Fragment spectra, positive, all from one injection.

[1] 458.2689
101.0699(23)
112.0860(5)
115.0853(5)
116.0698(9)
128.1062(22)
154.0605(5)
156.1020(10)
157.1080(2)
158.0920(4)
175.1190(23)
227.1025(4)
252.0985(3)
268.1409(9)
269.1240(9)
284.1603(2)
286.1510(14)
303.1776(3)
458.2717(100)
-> Peaks explained: 175.1190 C6H15N4O2+, 156.1020 C8H14NO2+, 128.1062 C7H14NO+, 101.0699 C4H9N2O+. C19H36N7O6+; most likely C19H35N7O6 as [M+H]+. No structure assigned. Class: Polypeptides. Estimated probability 0.99. It comes off at 136 s.

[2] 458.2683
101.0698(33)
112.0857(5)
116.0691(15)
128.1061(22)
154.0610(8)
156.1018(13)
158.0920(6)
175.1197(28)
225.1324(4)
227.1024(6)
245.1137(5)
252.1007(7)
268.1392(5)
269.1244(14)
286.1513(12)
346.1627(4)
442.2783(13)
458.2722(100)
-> C19H36N7O6+; most likely C19H35N7O6 as [M+H]+. No structure assigned. Estimated probability 0.97. It comes off at 119 s.

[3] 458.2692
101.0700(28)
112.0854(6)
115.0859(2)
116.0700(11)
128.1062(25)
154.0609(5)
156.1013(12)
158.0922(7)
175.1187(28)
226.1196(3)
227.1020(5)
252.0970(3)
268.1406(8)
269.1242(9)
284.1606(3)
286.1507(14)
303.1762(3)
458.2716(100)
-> C19H36N7O6+; most likely C19H35N7O6 as [M+H]+. No structure assigned. Estimated probability 0.99. It comes off at 133 s.

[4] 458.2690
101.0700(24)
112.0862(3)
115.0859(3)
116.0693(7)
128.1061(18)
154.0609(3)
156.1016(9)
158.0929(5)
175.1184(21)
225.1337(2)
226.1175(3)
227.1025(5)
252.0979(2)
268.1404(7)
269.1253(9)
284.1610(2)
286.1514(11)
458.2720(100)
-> C19H36N7O6+; most likely C19H35N7O6 as [M+H]+. No structure assigned. Estimated probability 0.99. It comes off at 135 s.

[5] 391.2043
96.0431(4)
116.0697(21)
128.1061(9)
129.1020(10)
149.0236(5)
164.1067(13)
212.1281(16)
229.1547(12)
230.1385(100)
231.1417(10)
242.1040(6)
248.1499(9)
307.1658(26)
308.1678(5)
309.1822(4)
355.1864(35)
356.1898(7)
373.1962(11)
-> C17H31N2O8+; most likely C17H30N2O8 as [M+H]+. No structure assigned. Estimated probability 0.92. It comes off at 108 s.
Candidates for C17H30N2O8 [M+H]+, with the chance of each: CC(C)CC(NCC(=O)C(O)C(O)C(O)CO)C(=O)N1CCCC1C(=O)O (in silico) (0.17) | CCC(C)C(NCC(=O)C(O)C(O)C(O)CO)C(=O)N1CCCC1C(=O)O (in silico) (0.03) | none of these (0.80)

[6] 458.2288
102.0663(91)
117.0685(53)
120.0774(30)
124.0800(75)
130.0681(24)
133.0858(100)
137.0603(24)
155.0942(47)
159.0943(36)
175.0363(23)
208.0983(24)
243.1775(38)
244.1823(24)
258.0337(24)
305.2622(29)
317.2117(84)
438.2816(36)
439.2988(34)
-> Level 3: LPE 17:5 | C22H36NO7P | [M+H]+. It comes off at 514 s.

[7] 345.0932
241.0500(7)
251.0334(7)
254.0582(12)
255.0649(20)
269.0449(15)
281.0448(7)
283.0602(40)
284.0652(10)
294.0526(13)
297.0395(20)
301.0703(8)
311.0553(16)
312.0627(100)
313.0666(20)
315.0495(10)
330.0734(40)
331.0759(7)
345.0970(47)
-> C18H17O7+; most likely C18H16O7 as [M+H]+. No structure assigned. Class: Anthracenes. Estimated probability 0.99. It comes off at 485 s.

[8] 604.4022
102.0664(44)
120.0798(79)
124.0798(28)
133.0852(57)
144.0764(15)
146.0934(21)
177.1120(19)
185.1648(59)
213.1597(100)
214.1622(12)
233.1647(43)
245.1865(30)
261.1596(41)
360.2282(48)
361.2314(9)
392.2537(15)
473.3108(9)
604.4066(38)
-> C32H54N5O6+; most likely C32H53N5O6 as [M+H]+. No structure assigned. Estimated probability 0.98. It comes off at 474 s.

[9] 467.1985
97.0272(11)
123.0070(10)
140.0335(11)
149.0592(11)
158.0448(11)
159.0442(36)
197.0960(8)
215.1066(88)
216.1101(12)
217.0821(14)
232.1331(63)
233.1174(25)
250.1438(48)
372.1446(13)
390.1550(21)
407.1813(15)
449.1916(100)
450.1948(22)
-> C22H31N2O9+; most likely C22H30N2O9 as [M+H]+. No structure assigned. Estimated probability 0.99. It comes off at 392 s.

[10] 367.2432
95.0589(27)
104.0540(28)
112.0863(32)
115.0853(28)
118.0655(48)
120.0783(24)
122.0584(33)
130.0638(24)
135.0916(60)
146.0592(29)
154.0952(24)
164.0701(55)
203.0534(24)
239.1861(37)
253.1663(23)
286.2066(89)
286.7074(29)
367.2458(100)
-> Ion formula C17H31N6O3+; adduct and structure open. Another ion of the same compound would help confirm this. Estimated probability 0.90. It comes off at 122 s.

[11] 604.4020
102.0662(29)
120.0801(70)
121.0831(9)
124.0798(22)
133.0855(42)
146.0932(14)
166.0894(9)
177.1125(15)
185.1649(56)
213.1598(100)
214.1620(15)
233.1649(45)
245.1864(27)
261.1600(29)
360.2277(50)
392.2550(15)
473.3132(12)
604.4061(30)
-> C32H54N5O6+; most likely C32H53N5O6 as [M+H]+. No structure assigned. Estimated probability 0.97. It comes off at 475 s.

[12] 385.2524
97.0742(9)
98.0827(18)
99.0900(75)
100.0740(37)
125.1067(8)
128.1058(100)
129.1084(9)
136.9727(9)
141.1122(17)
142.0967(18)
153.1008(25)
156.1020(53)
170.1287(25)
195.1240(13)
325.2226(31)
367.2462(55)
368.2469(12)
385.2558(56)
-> C17H33N6O4+; most likely C17H32N6O4 as [M+H]+. No structure assigned. Estimated probability 0.98. It comes off at 122 s.

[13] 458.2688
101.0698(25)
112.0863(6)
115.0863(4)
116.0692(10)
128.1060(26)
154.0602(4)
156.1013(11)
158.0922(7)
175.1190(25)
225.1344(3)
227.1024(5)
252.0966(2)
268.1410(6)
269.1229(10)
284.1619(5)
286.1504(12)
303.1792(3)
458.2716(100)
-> C19H36N7O6+; most likely C19H35N7O6 as [M+H]+. No structure assigned. Class: Polypeptides. Estimated probability 0.99. It comes off at 131 s.

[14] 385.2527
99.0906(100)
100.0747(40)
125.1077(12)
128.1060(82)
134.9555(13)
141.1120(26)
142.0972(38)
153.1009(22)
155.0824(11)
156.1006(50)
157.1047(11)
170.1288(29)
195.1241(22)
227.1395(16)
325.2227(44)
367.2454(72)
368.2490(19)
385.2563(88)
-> Assigned ions: 367.2454 C17H31N6O3+, 156.1006 C8H14NO2+, 128.1060 C7H14NO+, 99.0906 C5H11N2+. C17H33N6O4+; most likely C17H32N6O4 as [M+H]+. No structure assigned. Estimated probability 0.97. It comes off at 120 s.

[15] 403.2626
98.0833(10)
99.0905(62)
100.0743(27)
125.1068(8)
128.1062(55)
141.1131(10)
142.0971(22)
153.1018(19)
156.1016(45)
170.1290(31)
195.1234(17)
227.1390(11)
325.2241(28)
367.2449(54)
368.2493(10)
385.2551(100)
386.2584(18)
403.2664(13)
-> Ion formula C17H35N6O5+; adduct and structure open. Another ion of the same compound would help confirm this. Estimated probability 0.91. It comes off at 121 s.

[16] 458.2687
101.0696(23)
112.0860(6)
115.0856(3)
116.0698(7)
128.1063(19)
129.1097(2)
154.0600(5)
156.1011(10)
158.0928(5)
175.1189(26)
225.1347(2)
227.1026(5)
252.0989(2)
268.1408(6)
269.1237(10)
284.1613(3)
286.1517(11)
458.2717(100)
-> Main product ions: 175.1189 C6H15N4O2+, 101.0696 C4H9N2O+. C19H36N7O6+; most likely C19H35N7O6 as [M+H]+. No structure assigned. Estimated probability 0.99. It comes off at 136 s.

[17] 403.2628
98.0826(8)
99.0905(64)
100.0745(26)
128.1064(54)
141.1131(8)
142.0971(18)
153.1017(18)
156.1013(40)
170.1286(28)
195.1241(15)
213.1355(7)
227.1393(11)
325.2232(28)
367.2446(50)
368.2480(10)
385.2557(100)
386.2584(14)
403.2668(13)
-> Ion formula C17H35N6O5+; adduct and structure open. Another ion of the same compound would help confirm this. Estimated probability 0.92. It comes off at 123 s.

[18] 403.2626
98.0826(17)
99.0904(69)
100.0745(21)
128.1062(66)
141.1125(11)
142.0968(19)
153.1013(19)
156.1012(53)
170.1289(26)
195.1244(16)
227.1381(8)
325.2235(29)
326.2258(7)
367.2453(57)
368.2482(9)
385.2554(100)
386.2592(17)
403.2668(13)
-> Ion formula C17H35N6O5+; adduct and structure open. Another ion of the same compound would help confirm this. Estimated probability 0.91. It comes off at 120 s.

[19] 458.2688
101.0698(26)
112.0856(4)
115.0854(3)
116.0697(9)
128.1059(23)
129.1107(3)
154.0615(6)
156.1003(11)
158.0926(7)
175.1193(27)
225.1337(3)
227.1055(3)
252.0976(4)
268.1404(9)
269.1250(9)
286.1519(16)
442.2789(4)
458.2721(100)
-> C19H36N7O6+; most likely C19H35N7O6 as [M+H]+. No structure assigned. Estimated probability 0.98. It comes off at 131 s.

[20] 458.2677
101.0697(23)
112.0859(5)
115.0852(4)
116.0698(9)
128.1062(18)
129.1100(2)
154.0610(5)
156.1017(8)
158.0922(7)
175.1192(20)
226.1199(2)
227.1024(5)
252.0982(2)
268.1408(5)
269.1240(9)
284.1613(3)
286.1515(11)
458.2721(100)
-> C19H36N7O6+; most likely C19H35N7O6 as [M+H]+. No structure assigned. Class: Polypeptides. Estimated probability 0.99. It comes off at 134 s.

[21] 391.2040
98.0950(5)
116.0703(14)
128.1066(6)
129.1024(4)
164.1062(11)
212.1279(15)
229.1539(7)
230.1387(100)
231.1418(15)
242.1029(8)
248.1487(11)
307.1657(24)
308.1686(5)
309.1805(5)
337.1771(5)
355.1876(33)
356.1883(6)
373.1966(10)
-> Fragments: 355.1876 C17H27N2O6+, 307.1657 C16H23N2O4+, 230.1387 C11H20NO4+. C17H31N2O8+; most likely C17H30N2O8 as [M+H]+. No structure assigned. Class: Carboxylic acids and derivatives. Estimated probability 0.92. It comes off at 102 s.
Candidates for C17H30N2O8 [M+H]+, with the chance of each: CC(C)CC(NCC(=O)C(O)C(O)C(O)CO)C(=O)N1CCCC1C(=O)O (in silico) (0.17) | CCC(C)C(NCC(=O)C(O)C(O)C(O)CO)C(=O)N1CCCC1C(=O)O (in silico) (0.03) | none of these (0.80)

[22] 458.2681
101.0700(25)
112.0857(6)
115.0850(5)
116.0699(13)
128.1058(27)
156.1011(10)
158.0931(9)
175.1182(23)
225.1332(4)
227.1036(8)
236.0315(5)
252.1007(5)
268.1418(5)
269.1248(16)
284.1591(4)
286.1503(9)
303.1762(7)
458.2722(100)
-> C19H36N7O6+; most likely C19H35N7O6 as [M+H]+. No structure assigned. Class: Polypeptides. Estimated probability 0.97. It comes off at 100 s.

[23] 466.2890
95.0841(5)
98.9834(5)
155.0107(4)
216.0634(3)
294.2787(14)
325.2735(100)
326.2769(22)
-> Peaks explained: 325.2735 C20H37O3+, 294.2787 C19H36NO+, 98.9834 H4O4P+, 95.0841 C7H11+. Level 3: LPE 17:1 | C22H44NO7P | [M+H]+. It comes off at 624 s.

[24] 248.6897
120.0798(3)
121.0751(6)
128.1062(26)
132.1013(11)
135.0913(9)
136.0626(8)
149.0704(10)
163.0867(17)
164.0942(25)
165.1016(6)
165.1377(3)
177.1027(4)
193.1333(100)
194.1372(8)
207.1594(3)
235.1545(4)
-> No annotation. It comes off at 236 s.

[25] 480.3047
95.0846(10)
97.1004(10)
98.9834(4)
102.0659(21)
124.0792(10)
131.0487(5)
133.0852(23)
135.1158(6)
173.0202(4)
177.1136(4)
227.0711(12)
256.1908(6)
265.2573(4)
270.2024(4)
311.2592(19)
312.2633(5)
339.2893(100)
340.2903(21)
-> lysophosphatidylethanolamine; LPE 18:1; C23H46NO7P; [M+H]+. It comes off at 642 s.

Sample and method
Species: Photorhabdus or Xenorhabdus
Instrument: impact
Preparation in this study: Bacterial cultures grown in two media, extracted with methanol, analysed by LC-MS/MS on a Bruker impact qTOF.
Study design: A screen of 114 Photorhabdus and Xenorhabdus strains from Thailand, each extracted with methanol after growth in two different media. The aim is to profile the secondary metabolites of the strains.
Extract: methanol
Method: Bruker impact qTOF LC-MS/MS
Material: bacterial culture extract
Title: PhotoXeno Thai screen
